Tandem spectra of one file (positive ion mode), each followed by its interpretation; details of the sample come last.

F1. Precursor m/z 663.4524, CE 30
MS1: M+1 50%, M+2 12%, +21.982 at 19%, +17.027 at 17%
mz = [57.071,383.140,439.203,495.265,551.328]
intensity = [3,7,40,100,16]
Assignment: [M+H]+, C42H63O4P, c1cc(OP(=O)(Oc2ccc(C(C)(C)C)cc2C(C)(C)C)Oc2ccc(C(C)(C)C)cc2C(C)(C)C)c(C(C)(C)C)cc1C(C)(C)C, Tris(2,4-di-tert-butylphenyl)phosphate [level 2]. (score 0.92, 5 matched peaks). Eluted at 8.5 min.
Annotated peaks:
m/z 551.328 C34H48O4P+ (loss of C8H16)
m/z 495.265 C30H40O4P+ (loss of C12H24)
m/z 439.203 C26H32O4P+
m/z 383.140 C22H24O4P+

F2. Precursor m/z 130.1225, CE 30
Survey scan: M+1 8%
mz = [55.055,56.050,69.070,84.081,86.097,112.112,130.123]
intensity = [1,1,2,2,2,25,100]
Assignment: The ion is C7H16NO+. Possibly formed in the source. Eluted at 8.5 min.
Annotated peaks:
m/z 130.123 precursor
m/z 112.112 C7H14N+ (loss of H2O)
m/z 86.097 C5H12N+ (loss of C2H4O)
m/z 84.081 C5H10N+ (loss of C2H6O)
m/z 69.070 C5H9+ (loss of C2H7NO)
m/z 56.050 C3H6N+ (loss of C4H10O)

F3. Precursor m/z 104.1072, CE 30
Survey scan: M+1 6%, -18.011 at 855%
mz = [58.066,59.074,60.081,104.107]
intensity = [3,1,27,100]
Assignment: Choline, C[N+](C)(C)CCO; C5H14NO, [M]+. No standard was run. Eluted at 8.4 min.
Annotated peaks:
m/z 104.107 precursor
m/z 60.081 C3H10N+ protonated trimethylamine
m/z 58.066 C3H8N+ dimethyliminium
Structure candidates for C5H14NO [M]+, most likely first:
Choline, C[N+](C)(C)CCO, p=0.93
other, p=0.07

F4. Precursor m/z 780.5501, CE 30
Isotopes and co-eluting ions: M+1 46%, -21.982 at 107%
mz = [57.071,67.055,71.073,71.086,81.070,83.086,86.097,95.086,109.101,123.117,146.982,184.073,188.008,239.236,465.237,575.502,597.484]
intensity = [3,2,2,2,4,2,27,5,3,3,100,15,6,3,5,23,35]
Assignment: C42H80NNaO8P+; most likely C42H80NO8P as [M+Na]+. No structure assigned. Class: Glycerophospholipids. Eluted at 8.4 min.
Annotated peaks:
m/z 465.237 C23H39NaO6P+
m/z 188.008 C4H8NNaO4P+
m/z 146.982 C2H5NaO4P+
m/z 95.086 C7H11+
m/z 86.097 C5H12N+
m/z 81.070 C6H9+

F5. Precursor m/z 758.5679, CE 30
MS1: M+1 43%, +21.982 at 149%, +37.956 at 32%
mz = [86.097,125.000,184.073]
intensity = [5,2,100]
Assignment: [M+H]+ of PC 34:2, C42H80NO8P. Eluted at 8.4 min.
Annotated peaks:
m/z 184.073 C5H15NO4P+
m/z 86.097 C5H12N+

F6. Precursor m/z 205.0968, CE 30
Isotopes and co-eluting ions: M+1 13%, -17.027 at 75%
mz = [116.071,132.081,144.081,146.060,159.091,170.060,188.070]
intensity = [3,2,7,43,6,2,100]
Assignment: [M+H]+ of Tryptophan (C11H12N2O2); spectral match. NC(Cc1c[nH]c2ccccc12)C(=O)O The spectrum does not separate it from O=C(O)CNCc1c[nH]c2ccccc12. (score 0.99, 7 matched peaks). Eluted at 8.5 min.
Annotated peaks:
m/z 188.070 C11H10NO2+ (loss of NH3)
m/z 170.060 C11H8NO+ (loss of H2O + NH3)
m/z 159.091 C10H11N2+ (loss of CH2O2)
m/z 146.060 C9H8NO+ (loss of C2H5NO)
m/z 144.081 C10H10N+ (loss of CH3NO2)
m/z 132.081 C9H10N+ (loss of C2H3NO2)

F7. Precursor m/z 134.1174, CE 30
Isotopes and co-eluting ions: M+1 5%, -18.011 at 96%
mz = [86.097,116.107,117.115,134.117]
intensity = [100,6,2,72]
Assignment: The ion is C6H16NO2+. Class: Organonitrogen compounds. Eluted at 8.4 min.
Annotated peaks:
m/z 134.117 precursor
m/z 116.107 C6H14NO+ (loss of H2O)
m/z 86.097 C5H12N+ (loss of CH4O2)

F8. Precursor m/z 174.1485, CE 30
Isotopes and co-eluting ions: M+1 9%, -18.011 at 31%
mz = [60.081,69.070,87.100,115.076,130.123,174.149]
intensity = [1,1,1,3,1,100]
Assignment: The ion is C9H20NO2+. Eluted at 8.4 min.
Annotated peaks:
m/z 174.149 precursor
m/z 130.123 C7H16NO+ (loss of C2H4O)
m/z 115.076 C6H11O2+ (loss of C3H9N)
m/z 69.070 C5H9+ (loss of C4H11NO2)
m/z 60.081 C3H10N+ (loss of C6H10O2)
Structure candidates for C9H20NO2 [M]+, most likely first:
Muscarine, CC1OC(C[N+](C)(C)C)CC1O, p=0.21
Butyrylcholine, CCCC(=O)OCC[N+](C)(C)C, p=0.09
5-carboxypentyl(trimethyl)azanium, C[N+](C)(C)CCCCCC(=O)O, p=0.06
other, p=0.64

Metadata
Source: Mus musculus
Instrument: Thermo Q Exactive HF-X Orbitrap
Study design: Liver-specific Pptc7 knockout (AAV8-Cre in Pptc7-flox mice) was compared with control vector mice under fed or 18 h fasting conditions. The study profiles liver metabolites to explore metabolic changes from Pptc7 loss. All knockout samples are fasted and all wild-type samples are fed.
Extract: acetonitrile/methanol/water 4/4/2
Method: HILIC positive mode
Material: Liver
Treatment: fasting 18 h
Genotype: hepatic Pptc7 knockout
Title: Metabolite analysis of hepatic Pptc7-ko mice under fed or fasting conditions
